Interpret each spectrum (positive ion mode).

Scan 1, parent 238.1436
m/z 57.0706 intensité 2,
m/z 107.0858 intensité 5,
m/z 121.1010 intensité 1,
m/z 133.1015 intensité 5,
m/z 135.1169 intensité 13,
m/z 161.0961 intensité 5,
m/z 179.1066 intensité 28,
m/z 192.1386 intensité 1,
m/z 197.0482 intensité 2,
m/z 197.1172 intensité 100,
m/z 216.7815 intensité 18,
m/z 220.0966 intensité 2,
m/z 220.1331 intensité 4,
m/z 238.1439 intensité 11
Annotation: The ion is C13H20NO3+. Estimated probability 0.91. Retention 4.8 min.
Annotated peaks: 107.0858 C8H11+ loss of C5H9NO3; 133.1015 C10H13+ loss of C3H7NO3; 135.1169 C10H15+ loss of C3H5NO3; 161.0961 C11H13O+ loss of C2H7NO2; 179.1066 C11H15O2+ loss of C2H5NO; 197.1172 C11H17O3+ loss of C2H3N; 238.1439 precursor

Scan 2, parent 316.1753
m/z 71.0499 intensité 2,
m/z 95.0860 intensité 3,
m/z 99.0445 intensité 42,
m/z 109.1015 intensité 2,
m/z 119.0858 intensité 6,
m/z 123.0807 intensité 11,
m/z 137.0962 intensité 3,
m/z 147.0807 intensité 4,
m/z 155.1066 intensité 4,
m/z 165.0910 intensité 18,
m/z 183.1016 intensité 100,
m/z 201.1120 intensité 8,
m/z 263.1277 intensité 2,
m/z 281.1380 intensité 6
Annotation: The ion is C15H26NO6+. Estimated probability 1.00. Retention 4.8 min.
Annotated peaks: 99.0445 C5H7O2+; 119.0858 C9H11+ loss of C6H15NO6; 123.0807 C8H11O+ loss of C7H15NO5; 147.0807 C10H11O+ loss of C5H15NO5; 155.1066 C9H15O2+ loss of C6H11NO4; 165.0910 C10H13O2+ loss of C5H13NO4; 183.1016 C10H15O3+ loss of C5H11NO3; 201.1120 C10H17O4+ loss of C5H9NO2; 281.1380 C15H21O5+ loss of H2O + NH3

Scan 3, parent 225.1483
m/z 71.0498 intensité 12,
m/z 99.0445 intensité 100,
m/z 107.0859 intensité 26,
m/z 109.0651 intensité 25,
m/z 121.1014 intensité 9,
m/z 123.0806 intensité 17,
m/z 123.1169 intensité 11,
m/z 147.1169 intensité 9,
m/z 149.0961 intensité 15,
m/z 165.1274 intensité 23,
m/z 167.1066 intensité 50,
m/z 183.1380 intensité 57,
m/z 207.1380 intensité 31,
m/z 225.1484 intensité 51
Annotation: The ion is C13H21O3+. Estimated probability 1.00. Retention 4.9 min.
Annotated peaks: 71.0498 C4H7O+ loss of C9H14O2; 99.0445 C5H7O2+ loss of C8H14O; 107.0859 C8H11+ loss of C5H10O3; 109.0651 C7H9O+ loss of C6H12O2; 121.1014 C9H13+ loss of C4H8O3; 123.0806 C8H11O+ loss of C5H10O2; 123.1169 C9H15+ loss of C4H6O3; 147.1169 C11H15+ loss of C2H6O3; 149.0961 C10H13O+ loss of C3H8O2; 165.1274 C11H17O+ loss of C2H4O2; 167.1066 C10H15O2+ loss of C3H6O; 183.1380 C11H19O2+ loss of C2H2O; 207.1380 C13H19O2+ loss of H2O; 225.1484 precursor

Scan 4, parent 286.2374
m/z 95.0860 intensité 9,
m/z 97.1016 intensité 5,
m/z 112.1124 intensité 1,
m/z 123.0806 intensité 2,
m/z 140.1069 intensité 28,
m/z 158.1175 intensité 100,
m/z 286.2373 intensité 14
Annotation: C16H32NO3+; most likely C16H31NO3 as [M+H]+. No structure assigned. Estimated probability 0.76. Retention 5.1 min.
Annotated peaks: 95.0860 C7H11+ loss of C9H21NO3; 97.1016 C7H13+ loss of C9H19NO3; 140.1069 C8H14NO+ loss of C8H18O2; 158.1175 C8H16NO2+ loss of C8H16O; 286.2373 precursor

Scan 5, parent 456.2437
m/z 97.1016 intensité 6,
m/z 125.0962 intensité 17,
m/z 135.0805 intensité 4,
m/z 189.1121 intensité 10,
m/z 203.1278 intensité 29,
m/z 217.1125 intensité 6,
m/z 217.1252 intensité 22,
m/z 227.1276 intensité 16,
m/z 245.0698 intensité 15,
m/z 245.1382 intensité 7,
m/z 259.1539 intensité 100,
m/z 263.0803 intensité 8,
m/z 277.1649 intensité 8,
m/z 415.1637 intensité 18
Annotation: C19H38NO11+; most likely C19H34O11 as [M+NH4]+. No structure assigned. Estimated probability 0.96. Retention 5.2 min.
Annotated peaks: 97.1016 C7H13+; 125.0962 C8H13O+; 135.0805 C9H11O+; 189.1121 C9H17O4+; 203.1278 C10H19O4+; 227.1276 C12H19O4+; 245.1382 C12H21O5+; 259.1539 C13H23O5+ loss of C6H15NO6; 277.1649 C13H25O6+ loss of C6H13NO5

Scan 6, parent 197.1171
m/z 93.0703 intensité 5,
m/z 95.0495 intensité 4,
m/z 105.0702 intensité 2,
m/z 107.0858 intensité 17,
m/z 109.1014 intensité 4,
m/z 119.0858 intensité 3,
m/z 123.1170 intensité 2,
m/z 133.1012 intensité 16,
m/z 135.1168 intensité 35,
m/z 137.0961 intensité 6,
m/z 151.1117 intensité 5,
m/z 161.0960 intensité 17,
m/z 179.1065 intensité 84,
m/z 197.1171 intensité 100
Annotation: [M+H]+, C11H16O3, CC1(C)CC(O)CC2(C)OC(=O)C=C12, Loliolide [level 2] Regioisomers cannot be ruled out by MS2. Retention 5.2 min.
Annotated peaks: 93.0703 C7H9+ loss of C4H8O3; 95.0495 C6H7O+ loss of C5H10O2; 105.0702 C8H9+ loss of C3H8O3; 107.0858 C8H11+ loss of C3H6O3; 109.1014 C8H13+ loss of C3H4O3; 119.0858 C9H11+ loss of C2H6O3; 123.1170 C9H15+ loss of C2H2O3; 133.1012 C10H13+ loss of CH2O2 + H2O; 135.1168 C10H15+ loss of CH2O3; 137.0961 C9H13O+ loss of C2H4O2; 151.1117 C10H15O+ loss of CH2O2; 161.0960 C11H13O+ loss of 2 H2O; 179.1065 C11H15O2+ loss of H2O; 197.1171 precursor

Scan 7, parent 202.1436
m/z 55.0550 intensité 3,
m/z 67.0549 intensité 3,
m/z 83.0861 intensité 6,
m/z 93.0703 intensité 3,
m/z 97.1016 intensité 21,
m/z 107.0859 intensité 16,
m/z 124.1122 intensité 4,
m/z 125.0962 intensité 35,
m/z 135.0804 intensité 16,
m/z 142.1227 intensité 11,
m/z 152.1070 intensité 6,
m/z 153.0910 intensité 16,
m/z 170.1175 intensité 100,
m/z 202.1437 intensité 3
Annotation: The ion is C10H20NO3+. Class: Fatty Acyls. Estimated probability 1.00. Retention 5.2 min.
Annotated peaks: 83.0861 C6H11+ loss of C4H9NO3; 97.1016 C7H13+ loss of C3H7NO3; 107.0859 C8H11+ loss of C2H9NO3; 124.1122 C8H14N+ loss of C2H6O3; 125.0962 C8H13O+ loss of C2H7NO2; 135.0804 C9H11O+ loss of CH9NO2; 142.1227 C8H16NO+ loss of C2H4O2; 152.1070 C9H14NO+ loss of CH6O2; 153.0910 C9H13O2+ loss of CH7NO; 170.1175 C9H16NO2+ loss of CH4O; 202.1437 precursor

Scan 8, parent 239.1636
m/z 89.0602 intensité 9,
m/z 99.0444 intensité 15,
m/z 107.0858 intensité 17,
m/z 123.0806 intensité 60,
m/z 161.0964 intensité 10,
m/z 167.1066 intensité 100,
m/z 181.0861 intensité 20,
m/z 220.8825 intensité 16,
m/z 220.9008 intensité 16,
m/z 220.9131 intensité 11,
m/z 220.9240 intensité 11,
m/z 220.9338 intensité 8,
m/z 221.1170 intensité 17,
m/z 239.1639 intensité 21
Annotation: The ion is C14H23O3+. Estimated probability 0.99. Retention 5.3 min.
Annotated peaks: 99.0444 C5H7O2+ loss of C9H16O; 107.0858 C8H11+ loss of C6H12O3; 123.0806 C8H11O+ loss of C6H12O2; 161.0964 C11H13O+ loss of C3H10O2; 167.1066 C10H15O2+ loss of C4H8O; 181.0861 C10H13O3+ loss of C4H10; 239.1639 precursor

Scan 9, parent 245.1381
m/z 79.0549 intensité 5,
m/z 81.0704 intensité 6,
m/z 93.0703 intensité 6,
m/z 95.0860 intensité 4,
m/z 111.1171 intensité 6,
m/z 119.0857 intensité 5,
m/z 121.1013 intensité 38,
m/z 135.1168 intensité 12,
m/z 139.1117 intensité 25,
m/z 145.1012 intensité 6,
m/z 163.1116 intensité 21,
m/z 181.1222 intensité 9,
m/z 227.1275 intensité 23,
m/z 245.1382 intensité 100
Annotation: The ion is C12H21O5+. Estimated probability 1.00. Retention 5.3 min.
Annotated peaks: 79.0549 C6H7+ loss of C6H14O5; 81.0704 C6H9+ loss of C6H12O5; 93.0703 C7H9+ loss of C5H12O5; 95.0860 C7H11+ loss of C5H10O5; 111.1171 C8H15+ loss of C4H6O5; 119.0857 C9H11+ loss of C3H10O5; 121.1013 C9H13+ loss of C3H8O5; 135.1168 C10H15+ loss of C2H6O5; 139.1117 C9H15O+ loss of C3H6O4; 145.1012 C11H13+ loss of CH8O5; 163.1116 C11H15O+ loss of CH6O4; 181.1222 C11H17O2+ loss of CH2O2 + H2O; 227.1275 C12H19O4+ loss of H2O; 245.1382 precursor

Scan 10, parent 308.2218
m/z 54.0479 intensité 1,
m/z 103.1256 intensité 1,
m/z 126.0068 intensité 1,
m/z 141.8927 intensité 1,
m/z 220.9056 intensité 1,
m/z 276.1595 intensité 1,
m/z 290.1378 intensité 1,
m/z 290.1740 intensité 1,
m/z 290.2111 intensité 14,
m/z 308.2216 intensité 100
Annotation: The ion is C18H30NO3+. Estimated probability 0.98. Retention 5.4 min.
Chance of each structure for C18H29NO3 [M+H]+: O=C(O)CC1(CN2CC3(CCCCC3)CC2=O)CCCCC1: 0.20; 1-hydroxy-12-(5-hydroxy-6-methylpyridin-2-yl)dodecan-6-one, Cc1nc(CCCCCCC(=O)CCCCCO)ccc1O: 0.06; none of these: 0.74
Annotated peaks: 290.2111 C18H28NO2+ loss of H2O; 308.2216 precursor

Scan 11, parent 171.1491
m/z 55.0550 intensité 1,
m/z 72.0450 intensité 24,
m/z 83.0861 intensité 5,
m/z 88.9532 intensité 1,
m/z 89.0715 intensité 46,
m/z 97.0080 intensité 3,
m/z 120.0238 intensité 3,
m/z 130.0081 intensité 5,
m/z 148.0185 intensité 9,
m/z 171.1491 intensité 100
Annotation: C9H19N2O+; most likely C9H18N2O as [M+H]+. No structure assigned. Estimated probability 0.94. Retention 5.4 min.
Chance of each structure for C9H18N2O [M+H]+: 3-Cyclohexyl-1,1-dimethylurea, CN(C)C(=O)NC1CCCCC1: 0.25; none of these: 0.75
Annotated peaks: 72.0450 C3H6NO+ loss of C6H13N; 83.0861 C6H11+ loss of C3H8N2O; 89.0715 C3H9N2O+ loss of C6H10; 171.1491 precursor

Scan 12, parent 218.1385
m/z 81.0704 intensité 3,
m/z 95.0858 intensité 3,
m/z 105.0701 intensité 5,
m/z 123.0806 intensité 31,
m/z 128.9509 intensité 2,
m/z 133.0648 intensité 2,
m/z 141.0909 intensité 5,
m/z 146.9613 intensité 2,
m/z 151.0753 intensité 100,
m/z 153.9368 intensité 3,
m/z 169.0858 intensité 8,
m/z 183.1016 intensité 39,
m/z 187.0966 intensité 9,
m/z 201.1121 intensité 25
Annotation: The ion is C10H20NO4+. Estimated probability 1.00. Retention 5.5 min.
Annotated peaks: 105.0701 C8H9+ loss of C2H11NO4; 123.0806 C8H11O+ loss of C2H9NO3; 141.0909 C8H13O2+ loss of C2H7NO2; 151.0753 C9H11O2+ loss of CH9NO2; 169.0858 C9H13O3+ loss of CH7NO; 183.1016 C10H15O3+ loss of H2O + NH3; 187.0966 C9H15O4+ loss of CH5N; 201.1121 C10H17O4+ loss of NH3

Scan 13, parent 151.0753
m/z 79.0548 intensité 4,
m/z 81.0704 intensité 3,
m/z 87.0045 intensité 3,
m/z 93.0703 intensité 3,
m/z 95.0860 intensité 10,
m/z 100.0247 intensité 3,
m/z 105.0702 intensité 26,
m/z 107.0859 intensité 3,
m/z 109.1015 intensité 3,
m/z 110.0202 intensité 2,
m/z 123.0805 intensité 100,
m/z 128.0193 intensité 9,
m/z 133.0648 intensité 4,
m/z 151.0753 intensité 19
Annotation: The ion is C9H11O2+. Estimated probability 1.00. Possibly an in-source product of scan 12. Retention 5.5 min.
Annotated peaks: 95.0860 C7H11+ loss of C2O2; 105.0702 C8H9+ loss of CH2O2; 123.0805 C8H11O+ loss of CO; 133.0648 C9H9O+ loss of H2O; 151.0753 precursor

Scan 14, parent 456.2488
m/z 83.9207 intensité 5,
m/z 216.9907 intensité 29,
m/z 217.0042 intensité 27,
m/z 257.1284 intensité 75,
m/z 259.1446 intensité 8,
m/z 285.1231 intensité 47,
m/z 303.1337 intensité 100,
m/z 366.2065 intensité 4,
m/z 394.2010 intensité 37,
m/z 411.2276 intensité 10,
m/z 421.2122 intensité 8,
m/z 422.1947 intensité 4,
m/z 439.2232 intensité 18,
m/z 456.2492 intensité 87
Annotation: The ion is C25H34N3O5+. Estimated probability 0.99. Retention 5.6 min.
Annotated peaks: 257.1284 C15H17N2O2+ loss of C10H17NO3; 259.1446 C15H19N2O2+ loss of C10H15NO3; 285.1231 C16H17N2O3+ loss of C9H17NO2; 303.1337 C16H19N2O4+ loss of C9H15NO; 366.2065 C23H28NO3+ loss of C2H6N2O2; 394.2010 C24H28NO4+ loss of CH6N2O; 411.2276 C24H31N2O4+ loss of CH3NO; 421.2122 C25H29N2O4+ loss of H2O + NH3; 439.2232 C25H31N2O5+ loss of NH3; 456.2492 precursor

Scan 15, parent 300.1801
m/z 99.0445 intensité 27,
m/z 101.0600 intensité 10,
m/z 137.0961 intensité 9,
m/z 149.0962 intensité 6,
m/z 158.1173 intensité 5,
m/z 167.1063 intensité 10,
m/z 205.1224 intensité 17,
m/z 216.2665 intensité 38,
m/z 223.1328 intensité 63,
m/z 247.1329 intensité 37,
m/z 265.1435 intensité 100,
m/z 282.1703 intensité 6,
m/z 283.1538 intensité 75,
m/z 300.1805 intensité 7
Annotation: The ion is C15H26NO5+. Estimated probability 1.00. Retention 5.6 min.
Annotated peaks: 99.0445 C5H7O2+; 101.0600 C5H9O2+ loss of C10H17NO3; 137.0961 C9H13O+ loss of C6H13NO4; 149.0962 C10H13O+ loss of C5H13NO4; 158.1173 C8H16NO2+ loss of C7H10O3; 167.1063 C10H15O2+ loss of C5H11NO3; 205.1224 C13H17O2+ loss of C2H9NO3; 223.1328 C13H19O3+ loss of C2H7NO2; 247.1329 C15H19O3+ loss of 2 H2O + NH3; 265.1435 C15H21O4+ loss of H2O + NH3; 282.1703 C15H24NO4+ loss of H2O; 283.1538 C15H23O5+ loss of NH3; 300.1805 precursor

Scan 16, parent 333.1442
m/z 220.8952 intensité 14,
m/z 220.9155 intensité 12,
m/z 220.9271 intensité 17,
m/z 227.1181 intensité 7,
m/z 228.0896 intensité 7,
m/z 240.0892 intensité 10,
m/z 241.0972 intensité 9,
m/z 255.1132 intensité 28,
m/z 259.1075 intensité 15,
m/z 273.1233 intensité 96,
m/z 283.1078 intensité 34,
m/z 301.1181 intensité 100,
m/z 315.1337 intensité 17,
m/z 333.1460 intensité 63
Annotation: C17H21N2O5+; most likely C17H20N2O5 as [M+H]+. No structure assigned. Estimated probability 0.84. Retention 5.7 min.
Annotated peaks: 227.1181 C14H15N2O+ loss of C3H6O4; 240.0892 C14H12N2O2+•; 241.0972 C14H13N2O2+ loss of C3H8O3; 255.1132 C15H15N2O2+ loss of C2H6O3; 259.1075 C14H15N2O3+ loss of C3H6O2; 273.1233 C15H17N2O3+ loss of C2H4O2; 283.1078 C16H15N2O3+ loss of CH6O2; 301.1181 C16H17N2O4+ loss of CH4O; 315.1337 C17H19N2O4+ loss of H2O; 333.1460 precursor

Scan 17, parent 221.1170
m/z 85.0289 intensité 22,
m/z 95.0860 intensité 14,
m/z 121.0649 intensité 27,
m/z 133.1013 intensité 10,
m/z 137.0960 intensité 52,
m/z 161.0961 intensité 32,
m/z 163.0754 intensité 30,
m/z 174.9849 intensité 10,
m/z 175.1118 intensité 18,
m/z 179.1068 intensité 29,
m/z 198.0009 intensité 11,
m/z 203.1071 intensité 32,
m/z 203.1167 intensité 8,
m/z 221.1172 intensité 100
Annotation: The ion is C13H17O3+. Estimated probability 1.00. Retention 5.8 min.
Annotated peaks: 85.0289 C4H5O2+ loss of C9H12O; 95.0860 C7H11+ loss of C6H6O3; 121.0649 C8H9O+ loss of C5H8O2; 133.1013 C10H13+ loss of C3H4O3; 137.0960 C9H13O+ loss of C4H4O2; 161.0961 C11H13O+ loss of C2H4O2; 163.0754 C10H11O2+ loss of C3H6O; 175.1118 C12H15O+ loss of CH2O2; 179.1068 C11H15O2+ loss of C2H2O; 203.1071 C13H15O2+ loss of H2O; 221.1172 precursor

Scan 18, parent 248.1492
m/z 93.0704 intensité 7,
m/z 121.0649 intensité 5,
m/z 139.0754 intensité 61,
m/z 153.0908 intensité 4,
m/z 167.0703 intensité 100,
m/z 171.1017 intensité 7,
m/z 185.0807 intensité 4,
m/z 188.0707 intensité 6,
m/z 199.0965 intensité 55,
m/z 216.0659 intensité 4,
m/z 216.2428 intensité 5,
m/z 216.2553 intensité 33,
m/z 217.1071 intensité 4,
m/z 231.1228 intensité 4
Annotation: C11H22NO5+; most likely C11H18O5 as [M+NH4]+. No structure assigned. Estimated probability 0.97. Retention 5.9 min.
Annotated peaks: 93.0704 C7H9+ loss of C4H13NO5; 121.0649 C8H9O+ loss of C3H13NO4; 139.0754 C8H11O2+ loss of C3H11NO3; 167.0703 C9H11O3+ loss of C2H11NO2; 171.1017 C9H15O3+ loss of C2H7NO2; 199.0965 C10H15O4+ loss of CH7NO; 217.1071 C10H17O5+ loss of CH5N

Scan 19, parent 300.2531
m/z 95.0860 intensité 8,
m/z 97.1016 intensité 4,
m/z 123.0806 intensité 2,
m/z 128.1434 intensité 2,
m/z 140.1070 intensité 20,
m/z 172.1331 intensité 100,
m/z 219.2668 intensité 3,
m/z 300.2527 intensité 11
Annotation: The ion is C17H34NO3+. Estimated probability 0.95. Retention 6.0 min.
Annotated peaks: 95.0860 C7H11+; 97.1016 C7H13+; 140.1070 C8H14NO+ loss of C9H20O2; 172.1331 C9H18NO2+ loss of C8H16O; 300.2527 precursor

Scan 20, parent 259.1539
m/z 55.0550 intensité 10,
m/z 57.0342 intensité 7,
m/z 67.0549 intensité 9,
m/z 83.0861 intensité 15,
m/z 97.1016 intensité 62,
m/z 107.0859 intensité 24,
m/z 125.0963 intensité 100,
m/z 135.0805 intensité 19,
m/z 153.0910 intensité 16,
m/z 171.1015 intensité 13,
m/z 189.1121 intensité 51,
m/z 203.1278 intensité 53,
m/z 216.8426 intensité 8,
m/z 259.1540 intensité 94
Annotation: The ion is C13H23O5+. Class: Fatty Acyls. Estimated probability 1.00. Retention 6.0 min.
Annotated peaks: 55.0550 C4H7+; 57.0342 C3H5O+; 67.0549 C5H7+ loss of C8H16O5; 83.0861 C6H11+ loss of C7H12O5; 97.1016 C7H13+ loss of C6H10O5; 107.0859 C8H11+ loss of C5H12O5; 125.0963 C8H13O+ loss of C5H10O4; 135.0805 C9H11O+ loss of C4H12O4; 153.0910 C9H13O2+ loss of C4H10O3; 171.1015 C9H15O3+ loss of C4H8O2; 189.1121 C9H17O4+ loss of C4H6O; 203.1278 C10H19O4+ loss of C3H4O; 259.1540 precursor

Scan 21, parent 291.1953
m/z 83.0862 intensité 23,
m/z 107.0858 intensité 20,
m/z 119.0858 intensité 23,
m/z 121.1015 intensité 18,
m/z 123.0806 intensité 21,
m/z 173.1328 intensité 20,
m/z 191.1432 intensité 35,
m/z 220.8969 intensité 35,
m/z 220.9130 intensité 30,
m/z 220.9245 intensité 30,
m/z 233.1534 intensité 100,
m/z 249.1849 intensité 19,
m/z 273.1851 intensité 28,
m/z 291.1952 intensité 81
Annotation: The ion is C18H27O3+. Estimated probability 0.99. Retention 6.0 min.
Annotated peaks: 83.0862 C6H11+; 107.0858 C8H11+ loss of C10H16O3; 119.0858 C9H11+ loss of C9H16O3; 121.1015 C9H13+ loss of C9H14O3; 123.0806 C8H11O+ loss of C10H16O2; 173.1328 C13H17+ loss of C5H10O3; 191.1432 C13H19O+ loss of C5H8O2; 233.1534 C15H21O2+ loss of C3H6O; 249.1849 C16H25O2+ loss of C2H2O; 273.1851 C18H25O2+ loss of H2O; 291.1952 precursor

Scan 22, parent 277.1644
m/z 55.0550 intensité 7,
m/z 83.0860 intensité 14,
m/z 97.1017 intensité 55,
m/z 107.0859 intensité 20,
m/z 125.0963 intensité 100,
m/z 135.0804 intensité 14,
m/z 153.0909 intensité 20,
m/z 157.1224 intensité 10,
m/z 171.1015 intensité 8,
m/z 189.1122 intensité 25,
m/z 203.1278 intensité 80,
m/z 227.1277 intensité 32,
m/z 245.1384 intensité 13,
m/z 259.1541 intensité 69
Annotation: C13H25O6+; most likely C13H24O6 as [M+H]+. No structure assigned. Estimated probability 0.99. Retention 6.0 min.
Chance of each structure for C13H24O6 [M+H]+: 9-O-(2,3-dihydroxypropyl) 1-O-methyl nonanedioate, COC(=O)CCCCCCCC(=O)OCC(O)CO (in silico): 0.14; none of these: 0.86
Annotated peaks: 55.0550 C4H7+; 83.0860 C6H11+ loss of C7H14O6; 97.1017 C7H13+ loss of C6H12O6; 107.0859 C8H11+ loss of C5H14O6; 125.0963 C8H13O+ loss of C5H12O5; 135.0804 C9H11O+ loss of C4H14O5; 157.1224 C9H17O2+ loss of C4H8O4; 171.1015 C9H15O3+ loss of C4H10O3; 189.1122 C9H17O4+ loss of C4H8O2; 203.1278 C10H19O4+ loss of C3H6O2; 227.1277 C12H19O4+ loss of CH6O2; 245.1384 C12H21O5+ loss of CH4O; 259.1541 C13H23O5+ loss of H2O

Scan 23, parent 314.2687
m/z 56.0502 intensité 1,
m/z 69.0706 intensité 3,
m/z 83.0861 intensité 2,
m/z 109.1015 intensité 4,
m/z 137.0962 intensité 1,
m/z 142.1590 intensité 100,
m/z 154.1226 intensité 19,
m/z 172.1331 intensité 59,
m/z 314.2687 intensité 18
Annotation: The ion is C18H36NO3+. Estimated probability 0.99. Retention 6.1 min.
Annotated peaks: 142.1590 C9H20N+ loss of C9H16O3; 154.1226 C9H16NO+ loss of C9H20O2; 172.1331 C9H18NO2+ loss of C9H18O; 314.2687 precursor

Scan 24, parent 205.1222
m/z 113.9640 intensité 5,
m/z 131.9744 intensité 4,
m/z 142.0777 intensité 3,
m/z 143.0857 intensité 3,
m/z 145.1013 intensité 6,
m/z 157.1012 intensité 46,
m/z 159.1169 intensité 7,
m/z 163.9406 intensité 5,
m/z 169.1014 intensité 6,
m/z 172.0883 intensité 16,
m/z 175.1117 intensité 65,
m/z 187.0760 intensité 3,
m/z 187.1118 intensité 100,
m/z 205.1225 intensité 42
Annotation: The ion is C13H17O2+. Estimated probability 1.00. Retention 6.2 min.
Annotated peaks: 145.1013 C11H13+ loss of C2H4O2; 157.1012 C12H13+ loss of CH4O2; 159.1169 C12H15+ loss of CH2O2; 169.1014 C13H13+ loss of 2 H2O; 172.0883 C12H12O+•; 175.1117 C12H15O+ loss of CH2O; 187.1118 C13H15O+ loss of H2O; 205.1225 precursor

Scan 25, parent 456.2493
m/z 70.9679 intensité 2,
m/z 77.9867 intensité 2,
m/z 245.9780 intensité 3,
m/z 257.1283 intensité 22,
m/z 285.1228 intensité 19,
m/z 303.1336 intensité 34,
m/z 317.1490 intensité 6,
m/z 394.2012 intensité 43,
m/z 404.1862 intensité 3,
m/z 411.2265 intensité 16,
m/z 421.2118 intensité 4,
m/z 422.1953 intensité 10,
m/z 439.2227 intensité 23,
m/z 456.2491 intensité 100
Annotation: The ion is C25H34N3O5+. Estimated probability 0.99. Retention 6.2 min.
Annotated peaks: 257.1283 C15H17N2O2+ loss of C10H17NO3; 303.1336 C16H19N2O4+ loss of C9H15NO; 394.2012 C24H28NO4+ loss of CH6N2O; 421.2118 C25H29N2O4+ loss of H2O + NH3; 439.2227 C25H31N2O5+ loss of NH3; 456.2491 precursor

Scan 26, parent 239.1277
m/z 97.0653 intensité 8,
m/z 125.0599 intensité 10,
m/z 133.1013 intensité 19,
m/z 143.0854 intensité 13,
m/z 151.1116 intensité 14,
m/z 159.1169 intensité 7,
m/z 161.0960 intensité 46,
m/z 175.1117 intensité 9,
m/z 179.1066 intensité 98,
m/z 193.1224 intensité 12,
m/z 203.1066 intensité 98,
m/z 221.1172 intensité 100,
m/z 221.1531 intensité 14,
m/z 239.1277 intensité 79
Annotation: C13H19O4+; most likely C13H18O4 as [M+H]+. No structure assigned. Estimated probability 0.77. Retention 6.2 min.
Annotated peaks: 97.0653 C6H9O+ loss of C7H10O3; 125.0599 C7H9O2+ loss of C6H10O2; 133.1013 C10H13+ loss of C3H6O4; 143.0854 C11H11+ loss of C2H8O4; 151.1116 C10H15O+ loss of C3H4O3; 159.1169 C12H15+ loss of CH4O4; 161.0960 C11H13O+ loss of C2H6O3; 175.1117 C12H15O+ loss of CH2O2 + H2O; 179.1066 C11H15O2+ loss of C2H4O2; 193.1224 C12H17O2+ loss of CH2O2; 203.1066 C13H15O2+ loss of 2 H2O; 221.1172 C13H17O3+ loss of H2O; 239.1277 precursor

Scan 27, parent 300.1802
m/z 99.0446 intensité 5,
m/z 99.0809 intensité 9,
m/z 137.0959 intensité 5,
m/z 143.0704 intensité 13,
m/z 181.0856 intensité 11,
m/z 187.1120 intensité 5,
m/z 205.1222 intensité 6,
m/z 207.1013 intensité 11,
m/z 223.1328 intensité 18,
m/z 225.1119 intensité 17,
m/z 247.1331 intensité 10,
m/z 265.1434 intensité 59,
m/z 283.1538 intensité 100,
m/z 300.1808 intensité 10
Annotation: C15H26NO5+; most likely C15H22O5 as [M+NH4]+. No structure assigned. Estimated probability 0.86. Retention 6.3 min.
Chance of each structure for C15H22O5 [M+NH4]+: 3,4-dimethyl-5-carboxyethyl-2-furanhexanoic acid, Cc1c(CCCCCC(=O)O)oc(CCC(=O)O)c1C: 0.21; none of these: 0.79
Annotated peaks: 99.0446 C5H7O2+; 99.0809 C6H11O+; 137.0959 C9H13O+ loss of C6H13NO4; 143.0704 C7H11O3+ loss of C8H15NO2; 181.0856 C10H13O3+ loss of C5H13NO2; 187.1120 C13H15O+ loss of C2H11NO4; 205.1222 C13H17O2+ loss of C2H9NO3; 207.1013 C12H15O3+ loss of C3H11NO2; 223.1328 C13H19O3+ loss of C2H7NO2; 225.1119 C12H17O4+ loss of C3H9NO; 247.1331 C15H19O3+ loss of 2 H2O + NH3; 265.1434 C15H21O4+ loss of H2O + NH3; 283.1538 C15H23O5+ loss of NH3; 300.1808 precursor

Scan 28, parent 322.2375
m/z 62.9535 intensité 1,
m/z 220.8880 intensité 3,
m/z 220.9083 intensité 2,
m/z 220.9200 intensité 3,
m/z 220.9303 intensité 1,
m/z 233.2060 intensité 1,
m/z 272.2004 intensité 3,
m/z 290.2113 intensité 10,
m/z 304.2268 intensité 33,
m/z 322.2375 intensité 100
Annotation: C19H32NO3+; most likely C19H31NO3 as [M+H]+. No structure assigned. Estimated probability 0.95. Retention 6.3 min.
Chance of each structure for C19H31NO3 [M+H]+: Penicolinate D, COC(=O)c1ccc(CCCCCCCCCCC(C)O)cn1: 0.10; CCCCCCCCC1CCC(O)c2[nH]c(C)c(OC)c(=O)c21: 0.03; none of these: 0.87
Annotated peaks: 272.2004 C18H26NO+ loss of CH6O2; 290.2113 C18H28NO2+ loss of CH4O; 304.2268 C19H30NO2+ loss of H2O; 322.2375 precursor

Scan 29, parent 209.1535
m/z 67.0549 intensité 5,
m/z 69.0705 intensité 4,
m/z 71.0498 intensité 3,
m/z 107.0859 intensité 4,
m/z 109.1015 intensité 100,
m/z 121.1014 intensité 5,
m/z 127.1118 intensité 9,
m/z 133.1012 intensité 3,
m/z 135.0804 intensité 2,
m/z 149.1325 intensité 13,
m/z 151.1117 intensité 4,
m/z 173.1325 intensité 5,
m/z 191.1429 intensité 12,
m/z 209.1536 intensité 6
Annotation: The ion is C13H21O2+. Estimated probability 1.00. Retention 6.3 min.
Annotated peaks: 67.0549 C5H7+ loss of C8H14O2; 107.0859 C8H11+ loss of C5H10O2; 109.1015 C8H13+ loss of C5H8O2; 121.1014 C9H13+ loss of C4H8O2; 127.1118 C8H15O+ loss of C5H6O; 149.1325 C11H17+ loss of C2H4O2; 151.1117 C10H15O+ loss of C3H6O; 173.1325 C13H17+ loss of 2 H2O; 191.1429 C13H19O+ loss of H2O; 209.1536 precursor

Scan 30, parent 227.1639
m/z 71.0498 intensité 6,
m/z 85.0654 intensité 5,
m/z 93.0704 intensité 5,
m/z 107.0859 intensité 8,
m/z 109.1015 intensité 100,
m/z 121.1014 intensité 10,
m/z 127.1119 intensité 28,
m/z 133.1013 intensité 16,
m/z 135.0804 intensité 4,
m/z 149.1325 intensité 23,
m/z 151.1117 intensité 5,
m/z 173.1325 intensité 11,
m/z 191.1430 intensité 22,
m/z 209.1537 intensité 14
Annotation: C13H23O3+; most likely C13H22O3 as [M+H]+. No structure assigned. Estimated probability 0.92. Retention 6.4 min.
Annotated peaks: 71.0498 C4H7O+ loss of C9H16O2; 85.0654 C5H9O+ loss of C8H14O2; 93.0704 C7H9+ loss of C6H14O3; 107.0859 C8H11+ loss of C5H12O3; 109.1015 C8H13+ loss of C5H10O3; 121.1014 C9H13+ loss of C4H10O3; 127.1119 C8H15O+ loss of C5H8O2; 133.1013 C10H13+ loss of C3H10O3; 149.1325 C11H17+ loss of C2H6O3; 151.1117 C10H15O+ loss of C3H8O2; 173.1325 C13H17+ loss of 3 H2O; 191.1430 C13H19O+ loss of 2 H2O; 209.1537 C13H21O2+ loss of H2O

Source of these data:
Source given for the study: environmental samples
Preparation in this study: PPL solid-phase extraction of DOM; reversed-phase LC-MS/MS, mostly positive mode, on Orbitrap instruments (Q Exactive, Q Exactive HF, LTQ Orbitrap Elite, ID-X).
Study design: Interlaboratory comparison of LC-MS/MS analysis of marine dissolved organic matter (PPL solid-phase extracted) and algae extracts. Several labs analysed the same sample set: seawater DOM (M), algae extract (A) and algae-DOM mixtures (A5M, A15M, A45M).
Method: laboratory 8
Material: algae extract
Extract: PPL solid-phase extraction
Data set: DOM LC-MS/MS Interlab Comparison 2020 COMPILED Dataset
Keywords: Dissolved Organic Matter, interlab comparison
